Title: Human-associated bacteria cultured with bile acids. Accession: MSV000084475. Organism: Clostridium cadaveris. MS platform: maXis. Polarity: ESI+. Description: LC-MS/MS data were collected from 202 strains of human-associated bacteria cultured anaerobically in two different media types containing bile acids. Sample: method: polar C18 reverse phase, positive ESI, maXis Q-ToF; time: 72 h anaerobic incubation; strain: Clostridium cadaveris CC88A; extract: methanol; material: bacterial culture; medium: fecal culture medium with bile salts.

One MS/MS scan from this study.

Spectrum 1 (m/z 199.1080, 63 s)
78.0330(12%) C5H4N+ (C4H11NO3 lost)
82.0644(10%) C5H8N+ (C4H7NO3 lost)
84.0441(15%) C4H6NO+ (C5H9NO2 lost)
85.0480(11%)
91.0546(8%) C7H7+ (C2H8N2O3 lost)
93.0673(7%)
94.0650(12%) C6H8N+ (C3H7NO3 lost)
98.0611(11%)
99.0643(7%)
105.0393(6%)
107.0623(12%)
110.0710(10%)
112.0770(9%)
116.9298(6%)
119.0622(7%)
120.0645(6%) C4H10NO3+ (C5H5N lost)
120.0807(11%) C8H10N+ (CH5NO3 lost)
121.0764(40%) C7H9N2+ (C2H6O3 lost)
123.0907(15%) C7H11N2+ (C2H4O3 lost)
128.9473(8%)
133.0758(100%) C8H9N2+ (CH6O3 lost)
134.0828(56%) C8H10N2+•
135.0917(38%) C8H11N2+ (CH2O2 + H2O lost)
137.0727(36%)
139.0367(6%)
139.0850(18%)
141.9504(10%)
145.0770(14%)
146.9651(8%)
151.0856(18%) C8H11N2O+ (CH4O2 lost)
152.0899(9%)
153.1026(37%) C8H13N2O+ (CH2O2 lost)
154.1238(27%)
163.0859(73%) C9H11N2O+ (2 H2O lost)
181.0979(18%)
199.1083(20%) C9H15N2O3+ precursor

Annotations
1 (199.1080): Composition C9H15N2O3+; not identified further.
